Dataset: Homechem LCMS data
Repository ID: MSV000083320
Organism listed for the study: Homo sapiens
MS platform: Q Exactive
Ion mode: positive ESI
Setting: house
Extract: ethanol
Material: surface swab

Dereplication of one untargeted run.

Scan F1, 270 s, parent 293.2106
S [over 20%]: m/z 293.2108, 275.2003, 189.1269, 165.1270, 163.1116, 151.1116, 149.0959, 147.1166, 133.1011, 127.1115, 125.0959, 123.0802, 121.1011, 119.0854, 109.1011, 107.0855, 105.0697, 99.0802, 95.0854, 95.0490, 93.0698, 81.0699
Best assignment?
The ion is C18H29O3+. Estimated probability 1.00.
Assigned peaks: 293.2108 C18H29O3+ (precursor); 275.2003 C18H27O2+ loss of H2O; 189.1269 C13H17O+ loss of C5H12O2; 165.1270 C11H17O+ loss of C7H12O2; 163.1116 C11H15O+ loss of C7H14O2; 151.1116 C10H15O+ loss of C8H14O2; 149.0959 C10H13O+ loss of C8H16O2; 147.1166 C11H15+ loss of C7H14O3; 133.1011 C10H13+ loss of C8H16O3; 127.1115 C8H15O+ loss of C10H14O2; 119.0854 C9H11+ loss of C9H18O3; 109.1011 C8H13+ loss of C10H16O3; 107.0855 C8H11+ loss of C10H18O3; 105.0697 C8H9+ loss of C10H20O3; 99.0802 C6H11O+ loss of C12H18O2; 95.0854 C7H11+ loss of C11H18O3; 95.0490 C6H7O+ loss of C12H22O2; 93.0698 C7H9+; 81.0699 C6H9+

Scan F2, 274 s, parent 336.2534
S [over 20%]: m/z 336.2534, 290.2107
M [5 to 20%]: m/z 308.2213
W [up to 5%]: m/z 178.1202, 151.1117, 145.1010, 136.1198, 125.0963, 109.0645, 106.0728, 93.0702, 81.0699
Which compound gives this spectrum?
Tentative composition C20H34NO3+. Estimated probability 0.57.
Assigned peaks: 336.2534 C20H34NO3+ (precursor); 308.2213 C18H30NO3+ loss of C2H4; 290.2107 C18H28NO2+ loss of C2H6O; 151.1117 C10H15O+ loss of C10H19NO2; 145.1010 C11H13+ loss of C9H21NO3; 109.0645 C7H9O+; 93.0702 C7H9+; 81.0699 C6H9+

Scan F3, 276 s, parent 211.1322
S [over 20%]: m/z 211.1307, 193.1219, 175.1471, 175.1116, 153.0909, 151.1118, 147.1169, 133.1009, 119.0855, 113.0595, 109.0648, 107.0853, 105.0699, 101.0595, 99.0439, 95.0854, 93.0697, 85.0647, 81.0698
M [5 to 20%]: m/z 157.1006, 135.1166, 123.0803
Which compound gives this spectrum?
The ion is C12H19O3+. Estimated probability 1.00.
Assigned peaks: 211.1307 C12H19O3+ (precursor); 193.1219 C12H17O2+ loss of H2O; 175.1116 C12H15O+ loss of 2 H2O; 157.1006 C12H13+ loss of 3 H2O; 153.0909 C9H13O2+ loss of C3H6O; 151.1118 C10H15O+ loss of C2H4O2; 147.1169 C11H15+ loss of CH2O2 + H2O; 135.1166 C10H15+ loss of C2H4O3; 133.1009 C10H13+ loss of C2H6O3; 119.0855 C9H11+ loss of C3H8O3; 113.0595 C6H9O2+ loss of C6H10O; 109.0648 C7H9O+ loss of C5H10O2; 107.0853 C8H11+ loss of C4H8O3; 105.0699 C8H9+ loss of C4H10O3; 101.0595 C5H9O2+ loss of C7H10O; 99.0439 C5H7O2+ loss of C7H12O; 95.0854 C7H11+ loss of C5H8O3; 93.0697 C7H9+ loss of C5H10O3; 85.0647 C5H9O+ loss of C7H10O2; 81.0698 C6H9+ loss of C6H10O3

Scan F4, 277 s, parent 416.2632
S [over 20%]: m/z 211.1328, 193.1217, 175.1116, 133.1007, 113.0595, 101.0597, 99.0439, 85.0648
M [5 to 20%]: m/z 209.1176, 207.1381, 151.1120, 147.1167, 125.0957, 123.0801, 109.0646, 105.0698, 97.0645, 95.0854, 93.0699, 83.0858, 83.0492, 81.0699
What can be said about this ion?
C21H38NO7+; most likely C21H34O7 as [M+NH4]+. No structure assigned. Estimated probability 0.95.
Assigned peaks: 211.1328 C12H19O3+; 209.1176 C12H17O3+; 207.1381 C13H19O2+; 193.1217 C12H17O2+; 175.1116 C12H15O+; 151.1120 C10H15O+; 147.1167 C11H15+; 133.1007 C10H13+; 113.0595 C6H9O2+; 109.0646 C7H9O+; 105.0698 C8H9+; 101.0597 C5H9O2+; 99.0439 C5H7O2+; 97.0645 C6H9O+; 95.0854 C7H11+; 93.0699 C7H9+; 85.0648 C5H9O+; 83.0858 C6H11+; 83.0492 C5H7O+; 81.0699 C6H9+

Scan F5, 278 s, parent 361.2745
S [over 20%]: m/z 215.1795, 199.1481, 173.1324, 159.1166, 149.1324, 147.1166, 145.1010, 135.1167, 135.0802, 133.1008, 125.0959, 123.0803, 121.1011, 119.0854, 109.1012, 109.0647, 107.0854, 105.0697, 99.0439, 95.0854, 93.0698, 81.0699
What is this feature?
Tentative composition C23H37O3+. Estimated probability 0.80.
Assigned peaks: 215.1795 C16H23+ loss of C7H14O3; 199.1481 C15H19+ loss of C8H18O3; 173.1324 C13H17+ loss of C10H20O3; 159.1166 C12H15+; 149.1324 C11H17+; 147.1166 C11H15+; 145.1010 C11H13+; 135.1167 C10H15+; 133.1008 C10H13+; 119.0854 C9H11+; 109.1012 C8H13+; 109.0647 C7H9O+; 107.0854 C8H11+; 105.0697 C8H9+; 99.0439 C5H7O2+; 95.0854 C7H11+; 93.0698 C7H9+; 81.0699 C6H9+
